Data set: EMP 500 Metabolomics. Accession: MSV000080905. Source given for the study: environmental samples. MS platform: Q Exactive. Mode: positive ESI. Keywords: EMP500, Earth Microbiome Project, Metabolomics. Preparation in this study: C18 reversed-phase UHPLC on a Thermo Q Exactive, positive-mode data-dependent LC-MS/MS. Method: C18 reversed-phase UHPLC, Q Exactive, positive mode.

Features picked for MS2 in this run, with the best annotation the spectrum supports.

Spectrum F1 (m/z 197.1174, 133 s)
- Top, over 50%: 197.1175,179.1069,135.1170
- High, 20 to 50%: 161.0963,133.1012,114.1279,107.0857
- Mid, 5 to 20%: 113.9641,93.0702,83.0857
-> Loliolide, C11H16O3, [M+H]+, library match (level 2). SMILES CC1(C)CC(O)CC2(C)OC(=O)C=C12. Compound class: Benzofurans.
Peak assignments: 93.0702 = C7H9+ | 107.0857 = C8H11+ loss of C3H6O3 | 133.1012 = C10H13+ loss of CH2O2 + H2O | 135.1170 = C10H15+ loss of CH2O3 | 161.0963 = C11H13O+ loss of 2 H2O | 179.1069 = C11H15O2+ loss of H2O | 197.1175 = precursor

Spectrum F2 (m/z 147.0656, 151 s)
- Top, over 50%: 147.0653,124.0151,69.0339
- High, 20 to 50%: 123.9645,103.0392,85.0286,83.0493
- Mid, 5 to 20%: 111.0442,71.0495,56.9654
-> The ion is C6H11O4+. Possibly formed in the source.
Peak assignments: 69.0339 = C4H5O+ loss of C2H6O3 | 71.0495 = C4H7O+ loss of C2H4O3 | 83.0493 = C5H7O+ loss of CH2O2 + H2O | 85.0286 = C4H5O2+ loss of C2H6O2 | 103.0392 = C4H7O3+ loss of C2H4O | 111.0442 = C6H7O2+ loss of 2 H2O | 147.0653 = precursor

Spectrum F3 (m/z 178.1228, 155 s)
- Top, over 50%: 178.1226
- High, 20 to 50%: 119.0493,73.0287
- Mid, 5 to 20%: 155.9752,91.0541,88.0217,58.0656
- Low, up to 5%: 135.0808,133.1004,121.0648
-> The ion is C11H16NO+.
Possible structures for C11H16NO [M]+ (probability): trimethyl(phenacyl)azanium, C[N+](C)(C)CC(=O)c1ccccc1 (40%) | (2-formylphenyl)methyl-trimethylazanium, C[N+](C)(C)Cc1ccccc1C=O (14%) | (3-formylphenyl)methyl-trimethylazanium, C[N+](C)(C)Cc1cccc(C=O)c1 (10%) | (4-formylphenyl)methyl-trimethylazanium, C[N+](C)(C)Cc1ccc(C=O)cc1 (3%) | something else (33%)
Peak assignments: 58.0656 = C3H8N+ | 91.0541 = C7H7+ loss of C4H9NO | 119.0493 = C8H7O+ loss of C3H9N | 121.0648 = C8H9O+ loss of C3H7N | 133.1004 = C10H13+ loss of CH3NO | 135.0808 = C9H11O+ loss of C2H5N | 178.1226 = precursor

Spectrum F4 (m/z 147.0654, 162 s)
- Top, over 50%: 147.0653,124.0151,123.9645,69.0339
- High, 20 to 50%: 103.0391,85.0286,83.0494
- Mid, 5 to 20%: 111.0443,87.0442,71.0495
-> The ion is C6H11O4+. Possibly formed in the source.
Peak assignments: 69.0339 = C4H5O+ loss of C2H6O3 | 71.0495 = C4H7O+ loss of C2H4O3 | 83.0494 = C5H7O+ loss of CH2O2 + H2O | 85.0286 = C4H5O2+ loss of C2H6O2 | 87.0442 = C4H7O2+ loss of C2H4O2 | 103.0391 = C4H7O3+ loss of C2H4O | 111.0443 = C6H7O2+ loss of 2 H2O | 147.0653 = precursor

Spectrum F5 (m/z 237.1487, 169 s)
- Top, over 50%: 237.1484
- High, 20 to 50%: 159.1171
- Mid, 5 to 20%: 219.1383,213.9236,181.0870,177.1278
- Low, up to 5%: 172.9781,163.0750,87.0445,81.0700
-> Ion C14H21O3+, likely [M+H]+ of C14H20O3; structure open.
Possible structures for C14H20O3 [M+H]+ (probability): C=CC1(O)CCCC2C1=CCCC2C(=O)OC (9%) | C=C1CC2OC(=O)CC2CC2C1CCC2(C)O (5%) | something else (86%)
Peak assignments: 81.0700 = C6H9+ | 87.0445 = C4H7O2+ | 159.1171 = C12H15+ loss of C2H6O3 | 163.0750 = C10H11O2+ loss of C4H10O | 177.1278 = C12H17O+ loss of C2H4O2 | 181.0870 = C10H13O3+ loss of C4H8 | 219.1383 = C14H19O2+ loss of H2O | 237.1484 = precursor

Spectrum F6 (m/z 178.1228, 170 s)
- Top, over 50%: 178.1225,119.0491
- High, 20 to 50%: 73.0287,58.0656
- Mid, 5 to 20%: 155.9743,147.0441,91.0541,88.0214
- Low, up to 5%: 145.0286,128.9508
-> The ion is C11H16NO+.
Possible structures for C11H16NO [M]+ (probability): trimethyl(phenacyl)azanium, C[N+](C)(C)CC(=O)c1ccccc1 (40%) | (2-formylphenyl)methyl-trimethylazanium, C[N+](C)(C)Cc1ccccc1C=O (14%) | (3-formylphenyl)methyl-trimethylazanium, C[N+](C)(C)Cc1cccc(C=O)c1 (10%) | (4-formylphenyl)methyl-trimethylazanium, C[N+](C)(C)Cc1ccc(C=O)cc1 (3%) | something else (33%)
Peak assignments: 58.0656 = C3H8N+ | 91.0541 = C7H7+ loss of C4H9NO | 119.0491 = C8H7O+ loss of C3H9N | 178.1225 = precursor

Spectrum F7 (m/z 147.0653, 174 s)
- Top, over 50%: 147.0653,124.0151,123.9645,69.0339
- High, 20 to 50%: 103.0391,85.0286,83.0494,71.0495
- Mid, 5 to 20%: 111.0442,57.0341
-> The ion is C6H11O4+. Possibly formed in the source.
Peak assignments: 57.0341 = C3H5O+ loss of C3H6O3 | 69.0339 = C4H5O+ loss of C2H6O3 | 71.0495 = C4H7O+ loss of C2H4O3 | 83.0494 = C5H7O+ loss of CH2O2 + H2O | 85.0286 = C4H5O2+ loss of C2H6O2 | 103.0391 = C4H7O3+ loss of C2H4O | 111.0442 = C6H7O2+ loss of 2 H2O | 147.0653 = precursor

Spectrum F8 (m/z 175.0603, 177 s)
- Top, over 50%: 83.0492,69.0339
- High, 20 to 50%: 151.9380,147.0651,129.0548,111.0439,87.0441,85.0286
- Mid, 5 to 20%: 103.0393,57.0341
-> The ion is C7H11O5+.
Peak assignments: 57.0341 = C3H5O+ | 69.0339 = C4H5O+ | 83.0492 = C5H7O+ loss of C2H4O4 | 85.0286 = C4H5O2+ loss of C3H6O3 | 87.0441 = C4H7O2+ loss of C3H4O3 | 103.0393 = C4H7O3+ loss of C3H4O2 | 111.0439 = C6H7O2+ loss of CH2O2 + H2O | 129.0548 = C6H9O3+ loss of CH2O2 | 147.0651 = C6H11O4+ loss of CO

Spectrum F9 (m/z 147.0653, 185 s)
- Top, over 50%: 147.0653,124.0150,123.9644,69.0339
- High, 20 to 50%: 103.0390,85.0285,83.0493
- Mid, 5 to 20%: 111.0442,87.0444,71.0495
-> The ion is C6H11O4+.
Possible structures (probability): Isosorbide, OC1COC2C(O)COC12 as [M+H]+ (21%) | 1,5-anhydro-glucitol, OCC1OCC(O)C(O)C1O as [M+H-H2O]+ (8%) | Arabino-2-deoxyhexose, OCC1OC(O)CC(O)C1O as [M+H-H2O]+ (7%) | 2-[(1R)-1,2-dihydroxyethyl]oxolane-3,4-diol, OCC(O)C1OCC(O)C1O as [M+H-H2O]+ (5%) | 5-[(1R)-1,2-dihydroxyethyl]oxolane-2,4-diol, OCC(O)C1OC(O)CC1O as [M+H-H2O]+ (3%) | something else (56%)
Peak assignments: 69.0339 = C4H5O+ loss of C2H6O3 | 71.0495 = C4H7O+ loss of C2H4O3 | 83.0493 = C5H7O+ loss of CH2O2 + H2O | 85.0285 = C4H5O2+ loss of C2H6O2 | 87.0444 = C4H7O2+ loss of C2H4O2 | 103.0390 = C4H7O3+ loss of C2H4O | 111.0442 = C6H7O2+ loss of 2 H2O | 147.0653 = precursor

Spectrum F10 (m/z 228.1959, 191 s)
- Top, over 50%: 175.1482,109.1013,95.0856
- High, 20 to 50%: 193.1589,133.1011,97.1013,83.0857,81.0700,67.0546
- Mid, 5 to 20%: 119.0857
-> The ion is C13H26NO2+. Class: Fatty Acyls.
Peak assignments: 67.0546 = C5H7+ | 81.0700 = C6H9+ | 83.0857 = C6H11+ | 95.0856 = C7H11+ | 97.1013 = C7H13+ | 109.1013 = C8H13+ | 119.0857 = C9H11+ | 133.1011 = C10H13+ loss of C3H13NO2 | 175.1482 = C13H19+ loss of 2 H2O + NH3 | 193.1589 = C13H21O+ loss of H2O + NH3

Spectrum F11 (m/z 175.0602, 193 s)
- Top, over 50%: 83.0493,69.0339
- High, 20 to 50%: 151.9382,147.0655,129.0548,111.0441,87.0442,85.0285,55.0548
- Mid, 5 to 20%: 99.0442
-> The ion is C7H11O5+.
Peak assignments: 55.0548 = C4H7+ | 69.0339 = C4H5O+ | 83.0493 = C5H7O+ loss of C2H4O4 | 85.0285 = C4H5O2+ loss of C3H6O3 | 87.0442 = C4H7O2+ loss of C3H4O3 | 99.0442 = C5H7O2+ loss of C2H4O3 | 111.0441 = C6H7O2+ loss of CH2O2 + H2O | 129.0548 = C6H9O3+ loss of CH2O2 | 147.0655 = C6H11O4+ loss of CO

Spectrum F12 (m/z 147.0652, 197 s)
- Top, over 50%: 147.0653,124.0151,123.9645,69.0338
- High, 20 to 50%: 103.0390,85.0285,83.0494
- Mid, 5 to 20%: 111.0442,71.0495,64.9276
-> The ion is C6H11O4+.
Possible structures (probability): Isosorbide, OC1COC2C(O)COC12 as [M+H]+ (21%) | 1,5-anhydro-glucitol, OCC1OCC(O)C(O)C1O as [M+H-H2O]+ (8%) | Arabino-2-deoxyhexose, OCC1OC(O)CC(O)C1O as [M+H-H2O]+ (7%) | 2-[(1R)-1,2-dihydroxyethyl]oxolane-3,4-diol, OCC(O)C1OCC(O)C1O as [M+H-H2O]+ (5%) | 5-[(1R)-1,2-dihydroxyethyl]oxolane-2,4-diol, OCC(O)C1OC(O)CC1O as [M+H-H2O]+ (3%) | something else (56%)
Peak assignments: 69.0338 = C4H5O+ loss of C2H6O3 | 71.0495 = C4H7O+ loss of C2H4O3 | 83.0494 = C5H7O+ loss of CH2O2 + H2O | 85.0285 = C4H5O2+ loss of C2H6O2 | 103.0390 = C4H7O3+ loss of C2H4O | 111.0442 = C6H7O2+ loss of 2 H2O | 147.0653 = precursor

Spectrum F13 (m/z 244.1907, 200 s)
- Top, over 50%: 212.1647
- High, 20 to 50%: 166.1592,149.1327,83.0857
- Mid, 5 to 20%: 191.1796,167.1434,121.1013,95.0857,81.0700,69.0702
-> Ion C13H26NO3+, likely [M+H]+ of C13H25NO3; structure open.
Peak assignments: 69.0702 = C5H9+ | 81.0700 = C6H9+ | 83.0857 = C6H11+ | 95.0857 = C7H11+ | 121.1013 = C9H13+ | 149.1327 = C11H17+ loss of C2H9NO3 | 166.1592 = C11H20N+ loss of C2H6O3 | 167.1434 = C11H19O+ loss of C2H7NO2 | 212.1647 = C12H22NO2+ loss of CH4O

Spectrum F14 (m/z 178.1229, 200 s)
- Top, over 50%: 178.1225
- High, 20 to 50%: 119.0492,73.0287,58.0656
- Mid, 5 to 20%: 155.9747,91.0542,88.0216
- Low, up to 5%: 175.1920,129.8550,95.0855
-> The ion is C11H16NO+.
Possible structures for C11H16NO [M]+ (probability): trimethyl(phenacyl)azanium, C[N+](C)(C)CC(=O)c1ccccc1 (40%) | (2-formylphenyl)methyl-trimethylazanium, C[N+](C)(C)Cc1ccccc1C=O (14%) | (3-formylphenyl)methyl-trimethylazanium, C[N+](C)(C)Cc1cccc(C=O)c1 (10%) | (4-formylphenyl)methyl-trimethylazanium, C[N+](C)(C)Cc1ccc(C=O)cc1 (3%) | something else (33%)
Peak assignments: 58.0656 = C3H8N+ | 91.0542 = C7H7+ loss of C4H9NO | 95.0855 = C7H11+ loss of C4H5NO | 119.0492 = C8H7O+ loss of C3H9N | 178.1225 = precursor

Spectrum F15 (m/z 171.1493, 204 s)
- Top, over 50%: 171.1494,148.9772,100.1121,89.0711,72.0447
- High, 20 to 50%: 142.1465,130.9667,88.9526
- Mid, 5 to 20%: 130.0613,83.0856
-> Ion C9H19N2O+, likely [M+H]+ of C9H18N2O; structure open.
Possible structures for C9H18N2O [M+H]+ (probability): 3-Cyclohexyl-1,1-dimethylurea, CN(C)C(=O)NC1CCCCC1 (33%) | 1-Cyclohexyl-3-ethylurea, CCNC(=O)NC1CCCCC1 (4%) | something else (63%)
Peak assignments: 72.0447 = C3H6NO+ loss of C6H13N | 83.0856 = C6H11+ loss of C3H8N2O | 89.0711 = C3H9N2O+ loss of C6H10 | 100.1121 = C6H14N+ loss of C3H5NO | 171.1494 = precursor

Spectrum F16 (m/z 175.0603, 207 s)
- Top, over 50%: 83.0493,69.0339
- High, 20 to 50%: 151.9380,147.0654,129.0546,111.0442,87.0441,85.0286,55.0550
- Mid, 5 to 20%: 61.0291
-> The ion is C7H11O5+.
Peak assignments: 55.0550 = C4H7+ | 61.0291 = C2H5O2+ | 69.0339 = C4H5O+ | 83.0493 = C5H7O+ loss of C2H4O4 | 85.0286 = C4H5O2+ loss of C3H6O3 | 87.0441 = C4H7O2+ loss of C3H4O3 | 111.0442 = C6H7O2+ loss of CH2O2 + H2O | 129.0546 = C6H9O3+ loss of CH2O2 | 147.0654 = C6H11O4+ loss of CO

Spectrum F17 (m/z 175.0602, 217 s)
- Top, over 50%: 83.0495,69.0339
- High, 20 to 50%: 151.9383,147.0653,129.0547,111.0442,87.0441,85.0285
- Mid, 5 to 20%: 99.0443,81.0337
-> The ion is C7H11O5+.
Peak assignments: 69.0339 = C4H5O+ | 81.0337 = C5H5O+ loss of C2H6O4 | 83.0495 = C5H7O+ loss of C2H4O4 | 85.0285 = C4H5O2+ loss of C3H6O3 | 87.0441 = C4H7O2+ loss of C3H4O3 | 99.0443 = C5H7O2+ loss of C2H4O3 | 111.0442 = C6H7O2+ loss of CH2O2 + H2O | 129.0547 = C6H9O3+ loss of CH2O2 | 147.0653 = C6H11O4+ loss of CO

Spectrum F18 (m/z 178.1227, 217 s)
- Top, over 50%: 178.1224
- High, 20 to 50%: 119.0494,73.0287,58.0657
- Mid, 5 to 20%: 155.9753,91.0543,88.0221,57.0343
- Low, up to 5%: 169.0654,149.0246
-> The ion is C11H16NO+.
Possible structures for C11H16NO [M]+ (probability): trimethyl(phenacyl)azanium, C[N+](C)(C)CC(=O)c1ccccc1 (40%) | (2-formylphenyl)methyl-trimethylazanium, C[N+](C)(C)Cc1ccccc1C=O (14%) | (3-formylphenyl)methyl-trimethylazanium, C[N+](C)(C)Cc1cccc(C=O)c1 (10%) | (4-formylphenyl)methyl-trimethylazanium, C[N+](C)(C)Cc1ccc(C=O)cc1 (3%) | something else (33%)
Peak assignments: 57.0343 = C3H5O+ | 58.0657 = C3H8N+ | 91.0543 = C7H7+ loss of C4H9NO | 119.0494 = C8H7O+ loss of C3H9N | 178.1224 = precursor

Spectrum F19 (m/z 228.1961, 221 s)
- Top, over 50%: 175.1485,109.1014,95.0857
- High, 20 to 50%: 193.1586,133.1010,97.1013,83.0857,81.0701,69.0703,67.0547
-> The ion is C13H26NO2+. Class: Fatty Acyls.
Peak assignments: 67.0547 = C5H7+ | 69.0703 = C5H9+ | 81.0701 = C6H9+ | 83.0857 = C6H11+ | 95.0857 = C7H11+ | 97.1013 = C7H13+ | 109.1014 = C8H13+ | 133.1010 = C10H13+ loss of C3H13NO2 | 175.1485 = C13H19+ loss of 2 H2O + NH3 | 193.1586 = C13H21O+ loss of H2O + NH3

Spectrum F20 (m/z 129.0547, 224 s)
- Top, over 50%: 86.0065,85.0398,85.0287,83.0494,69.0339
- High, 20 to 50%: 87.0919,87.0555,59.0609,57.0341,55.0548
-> The ion is C6H9O3+. Possibly formed in the source.
Peak assignments: 55.0548 = C4H7+ loss of C2H2O3 | 57.0341 = C3H5O+ loss of C3H4O2 | 69.0339 = C4H5O+ loss of C2H4O2 | 83.0494 = C5H7O+ loss of CH2O2 | 85.0287 = C4H5O2+ loss of C2H4O

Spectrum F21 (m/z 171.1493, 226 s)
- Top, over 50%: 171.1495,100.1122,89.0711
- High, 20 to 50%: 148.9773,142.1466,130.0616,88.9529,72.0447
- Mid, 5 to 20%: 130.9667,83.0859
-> Ion C9H19N2O+, likely [M+H]+ of C9H18N2O; structure open.
Possible structures for C9H18N2O [M+H]+ (probability): 3-Cyclohexyl-1,1-dimethylurea, CN(C)C(=O)NC1CCCCC1 (33%) | 1-Cyclohexyl-3-ethylurea, CCNC(=O)NC1CCCCC1 (4%) | something else (63%)
Peak assignments: 72.0447 = C3H6NO+ loss of C6H13N | 83.0859 = C6H11+ loss of C3H8N2O | 89.0711 = C3H9N2O+ loss of C6H10 | 100.1122 = C6H14N+ loss of C3H5NO | 171.1495 = precursor

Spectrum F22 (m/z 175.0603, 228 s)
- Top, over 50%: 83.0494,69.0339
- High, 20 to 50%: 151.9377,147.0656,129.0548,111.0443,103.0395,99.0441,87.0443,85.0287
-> The ion is C7H11O5+.
Peak assignments: 69.0339 = C4H5O+ | 83.0494 = C5H7O+ loss of C2H4O4 | 85.0287 = C4H5O2+ loss of C3H6O3 | 87.0443 = C4H7O2+ loss of C3H4O3 | 99.0441 = C5H7O2+ loss of C2H4O3 | 103.0395 = C4H7O3+ loss of C3H4O2 | 111.0443 = C6H7O2+ loss of CH2O2 + H2O | 129.0548 = C6H9O3+ loss of CH2O2 | 147.0656 = C6H11O4+ loss of CO

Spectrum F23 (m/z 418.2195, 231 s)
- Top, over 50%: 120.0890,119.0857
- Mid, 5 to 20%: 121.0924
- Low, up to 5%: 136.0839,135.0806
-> No confident match or formula.

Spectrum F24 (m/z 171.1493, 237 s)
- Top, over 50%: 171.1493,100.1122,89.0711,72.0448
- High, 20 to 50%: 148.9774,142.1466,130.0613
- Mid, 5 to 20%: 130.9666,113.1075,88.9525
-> Ion C9H19N2O+, likely [M+H]+ of C9H18N2O; structure open.
Possible structures for C9H18N2O [M+H]+ (probability): 3-Cyclohexyl-1,1-dimethylurea, CN(C)C(=O)NC1CCCCC1 (33%) | 1-Cyclohexyl-3-ethylurea, CCNC(=O)NC1CCCCC1 (4%) | something else (63%)
Peak assignments: 72.0448 = C3H6NO+ loss of C6H13N | 89.0711 = C3H9N2O+ loss of C6H10 | 100.1122 = C6H14N+ loss of C3H5NO | 113.1075 = C6H13N2+ loss of C3H6O | 171.1493 = precursor

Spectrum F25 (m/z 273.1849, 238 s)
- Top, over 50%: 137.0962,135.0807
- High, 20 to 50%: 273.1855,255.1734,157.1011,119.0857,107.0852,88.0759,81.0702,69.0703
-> The ion is C18H25O2+. Class: Prenol lipids.
Peak assignments: 69.0703 = C5H9+ | 81.0702 = C6H9+ | 107.0852 = C8H11+ | 119.0857 = C9H11+ | 135.0807 = C9H11O+ | 137.0962 = C9H13O+ | 157.1011 = C12H13+ | 273.1855 = precursor

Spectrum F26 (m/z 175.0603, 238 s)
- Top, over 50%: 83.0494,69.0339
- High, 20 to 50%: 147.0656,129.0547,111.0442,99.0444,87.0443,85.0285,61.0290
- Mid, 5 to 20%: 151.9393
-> The ion is C7H11O5+.
Peak assignments: 61.0290 = C2H5O2+ | 69.0339 = C4H5O+ | 83.0494 = C5H7O+ loss of C2H4O4 | 85.0285 = C4H5O2+ loss of C3H6O3 | 87.0443 = C4H7O2+ loss of C3H4O3 | 99.0444 = C5H7O2+ loss of C2H4O3 | 111.0442 = C6H7O2+ loss of CH2O2 + H2O | 129.0547 = C6H9O3+ loss of CH2O2 | 147.0656 = C6H11O4+ loss of CO

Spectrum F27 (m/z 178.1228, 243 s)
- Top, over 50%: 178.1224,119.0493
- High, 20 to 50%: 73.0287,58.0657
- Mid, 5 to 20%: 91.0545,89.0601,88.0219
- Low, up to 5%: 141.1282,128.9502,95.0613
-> The ion is C11H16NO+.
Possible structures for C11H16NO [M]+ (probability): trimethyl(phenacyl)azanium, C[N+](C)(C)CC(=O)c1ccccc1 (40%) | (2-formylphenyl)methyl-trimethylazanium, C[N+](C)(C)Cc1ccccc1C=O (14%) | (3-formylphenyl)methyl-trimethylazanium, C[N+](C)(C)Cc1cccc(C=O)c1 (10%) | (4-formylphenyl)methyl-trimethylazanium, C[N+](C)(C)Cc1ccc(C=O)cc1 (3%) | something else (33%)
Peak assignments: 58.0657 = C3H8N+ | 91.0545 = C7H7+ loss of C4H9NO | 119.0493 = C8H7O+ loss of C3H9N | 178.1224 = precursor

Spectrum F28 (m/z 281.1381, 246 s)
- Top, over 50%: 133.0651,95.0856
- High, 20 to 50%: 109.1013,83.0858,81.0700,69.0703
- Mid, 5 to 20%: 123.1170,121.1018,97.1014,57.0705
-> The ion is C15H21O5+.
Peak assignments: 57.0705 = C4H9+ | 69.0703 = C5H9+ | 81.0700 = C6H9+ | 83.0858 = C6H11+ | 95.0856 = C7H11+ | 97.1014 = C7H13+ | 109.1013 = C8H13+ | 121.1018 = C9H13+ | 123.1170 = C9H15+ | 133.0651 = C9H9O+

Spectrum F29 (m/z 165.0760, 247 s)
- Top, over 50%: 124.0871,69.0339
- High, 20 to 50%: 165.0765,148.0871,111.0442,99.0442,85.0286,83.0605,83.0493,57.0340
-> Ion C6H13O5+, likely [M+H]+ of C6H12O5; structure open.
Possible structures (probability): 1,5-anhydro-glucitol, OCC1OCC(O)C(O)C1O as [M+H]+ (6%) | 2-[(1R)-1,2-dihydroxyethyl]oxolane-3,4-diol, OCC(O)C1OCC(O)C1O as [M+H]+ (5%) | Mannitol, OCC(O)C(O)C(O)C(O)CO as [M+H-H2O]+ (4%) | Arabino-2-deoxyhexose, OCC1OC(O)CC(O)C1O as [M+H]+ (4%) | something else (81%)
Peak assignments: 57.0340 = C3H5O+ | 69.0339 = C4H5O+ loss of C2H8O4 | 83.0493 = C5H7O+ loss of CH6O4 | 85.0286 = C4H5O2+ loss of C2H8O3 | 99.0442 = C5H7O2+ loss of CH6O3 | 111.0442 = C6H7O2+ loss of 3 H2O | 165.0765 = precursor

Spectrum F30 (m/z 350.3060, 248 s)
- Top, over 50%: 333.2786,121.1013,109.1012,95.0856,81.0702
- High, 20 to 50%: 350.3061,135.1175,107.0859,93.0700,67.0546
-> The ion is C22H40NO2+.
Peak assignments: 67.0546 = C5H7+ | 81.0702 = C6H9+ | 93.0700 = C7H9+ | 95.0856 = C7H11+ | 107.0859 = C8H11+ | 109.1012 = C8H13+ | 121.1013 = C9H13+ | 135.1175 = C10H15+ | 333.2786 = C22H37O2+ loss of NH3 | 350.3061 = precursor

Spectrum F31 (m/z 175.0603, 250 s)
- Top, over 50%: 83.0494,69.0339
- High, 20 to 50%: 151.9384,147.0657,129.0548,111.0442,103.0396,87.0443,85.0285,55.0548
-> The ion is C7H11O5+.
Peak assignments: 55.0548 = C4H7+ | 69.0339 = C4H5O+ | 83.0494 = C5H7O+ loss of C2H4O4 | 85.0285 = C4H5O2+ loss of C3H6O3 | 87.0443 = C4H7O2+ loss of C3H4O3 | 103.0396 = C4H7O3+ loss of C3H4O2 | 111.0442 = C6H7O2+ loss of CH2O2 + H2O | 129.0548 = C6H9O3+ loss of CH2O2 | 147.0657 = C6H11O4+ loss of CO

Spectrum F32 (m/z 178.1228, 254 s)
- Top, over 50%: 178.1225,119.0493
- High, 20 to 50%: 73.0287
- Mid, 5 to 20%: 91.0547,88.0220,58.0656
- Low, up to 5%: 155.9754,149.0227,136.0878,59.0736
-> The ion is C11H16NO+.
Possible structures for C11H16NO [M]+ (probability): trimethyl(phenacyl)azanium, C[N+](C)(C)CC(=O)c1ccccc1 (23%) | (2-formylphenyl)methyl-trimethylazanium, C[N+](C)(C)Cc1ccccc1C=O (14%) | (3-formylphenyl)methyl-trimethylazanium, C[N+](C)(C)Cc1cccc(C=O)c1 (10%) | (4-formylphenyl)methyl-trimethylazanium, C[N+](C)(C)Cc1ccc(C=O)cc1 (3%) | something else (50%)
Peak assignments: 58.0656 = C3H8N+ | 91.0547 = C7H7+ loss of C4H9NO | 119.0493 = C8H7O+ loss of C3H9N | 178.1225 = precursor

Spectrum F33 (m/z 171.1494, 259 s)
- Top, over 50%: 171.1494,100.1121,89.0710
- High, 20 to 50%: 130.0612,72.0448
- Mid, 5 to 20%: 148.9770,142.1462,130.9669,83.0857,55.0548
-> Ion C9H19N2O+, likely [M+H]+ of C9H18N2O; structure open.
Peak assignments: 55.0548 = C4H7+ | 72.0448 = C3H6NO+ loss of C6H13N | 83.0857 = C6H11+ loss of C3H8N2O | 89.0710 = C3H9N2O+ loss of C6H10 | 100.1121 = C6H14N+ loss of C3H5NO | 171.1494 = precursor

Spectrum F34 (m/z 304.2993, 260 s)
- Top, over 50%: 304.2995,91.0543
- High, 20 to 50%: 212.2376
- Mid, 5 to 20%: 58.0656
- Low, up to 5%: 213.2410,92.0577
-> [M]+ of C21H38N: Benzododecinium, CCCCCCCCCCCC[N+](C)(C)Cc1ccccc1, or an isomer much like it. Class: Benzene and substituted derivatives.
Possible structures for C21H38N [M]+ (probability): Benzododecinium, CCCCCCCCCCCC[N+](C)(C)Cc1ccccc1 (97%) | something else (3%)
Peak assignments: 58.0656 = C3H8N+ | 91.0543 = C7H7+ | 212.2376 = C14H30N+ loss of C7H8 | 304.2995 = precursor

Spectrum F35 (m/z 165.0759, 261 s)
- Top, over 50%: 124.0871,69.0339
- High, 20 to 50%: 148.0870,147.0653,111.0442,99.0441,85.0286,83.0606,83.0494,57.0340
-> Ion C6H13O5+, likely [M+H]+ of C6H12O5; structure open. Class: Organooxygen compounds.
Possible structures (probability): 1,5-anhydro-glucitol, OCC1OCC(O)C(O)C1O as [M+H]+ (6%) | 2-[(1R)-1,2-dihydroxyethyl]oxolane-3,4-diol, OCC(O)C1OCC(O)C1O as [M+H]+ (5%) | Mannitol, OCC(O)C(O)C(O)C(O)CO as [M+H-H2O]+ (4%) | Arabino-2-deoxyhexose, OCC1OC(O)CC(O)C1O as [M+H]+ (4%) | something else (81%)
Peak assignments: 57.0340 = C3H5O+ | 69.0339 = C4H5O+ loss of C2H8O4 | 83.0494 = C5H7O+ loss of CH6O4 | 85.0286 = C4H5O2+ loss of C2H8O3 | 99.0441 = C5H7O2+ loss of CH6O3 | 111.0442 = C6H7O2+ loss of 3 H2O | 147.0653 = C6H11O4+ loss of H2O

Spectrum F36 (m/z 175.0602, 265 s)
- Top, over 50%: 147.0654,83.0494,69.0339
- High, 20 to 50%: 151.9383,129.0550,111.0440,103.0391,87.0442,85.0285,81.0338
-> The ion is C7H11O5+.
Peak assignments: 69.0339 = C4H5O+ | 81.0338 = C5H5O+ loss of C2H6O4 | 83.0494 = C5H7O+ loss of C2H4O4 | 85.0285 = C4H5O2+ loss of C3H6O3 | 87.0442 = C4H7O2+ loss of C3H4O3 | 103.0391 = C4H7O3+ loss of C3H4O2 | 111.0440 = C6H7O2+ loss of CH2O2 + H2O | 129.0550 = C6H9O3+ loss of CH2O2 | 147.0654 = C6H11O4+ loss of CO

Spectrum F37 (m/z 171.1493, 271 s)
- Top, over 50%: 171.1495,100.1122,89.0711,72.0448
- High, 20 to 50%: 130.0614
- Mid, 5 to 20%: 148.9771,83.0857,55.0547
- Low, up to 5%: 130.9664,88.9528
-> Ion C9H19N2O+, likely [M+H]+ of C9H18N2O; structure open.
Peak assignments: 55.0547 = C4H7+ | 72.0448 = C3H6NO+ loss of C6H13N | 83.0857 = C6H11+ loss of C3H8N2O | 89.0711 = C3H9N2O+ loss of C6H10 | 100.1122 = C6H14N+ loss of C3H5NO | 171.1495 = precursor

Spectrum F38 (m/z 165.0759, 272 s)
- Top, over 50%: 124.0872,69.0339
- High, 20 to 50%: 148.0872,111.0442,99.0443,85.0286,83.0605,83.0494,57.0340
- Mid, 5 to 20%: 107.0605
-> Ion C6H13O5+, likely [M+H]+ of C6H12O5; structure open. Class: Organooxygen compounds.
Possible structures (probability): 1,5-anhydro-glucitol, OCC1OCC(O)C(O)C1O as [M+H]+ (6%) | 2-[(1R)-1,2-dihydroxyethyl]oxolane-3,4-diol, OCC(O)C1OCC(O)C1O as [M+H]+ (5%) | Mannitol, OCC(O)C(O)C(O)C(O)CO as [M+H-H2O]+ (4%) | Arabino-2-deoxyhexose, OCC1OC(O)CC(O)C1O as [M+H]+ (4%) | something else (81%)
Peak assignments: 57.0340 = C3H5O+ | 69.0339 = C4H5O+ loss of C2H8O4 | 83.0494 = C5H7O+ loss of CH6O4 | 85.0286 = C4H5O2+ loss of C2H8O3 | 99.0443 = C5H7O2+ loss of CH6O3 | 111.0442 = C6H7O2+ loss of 3 H2O
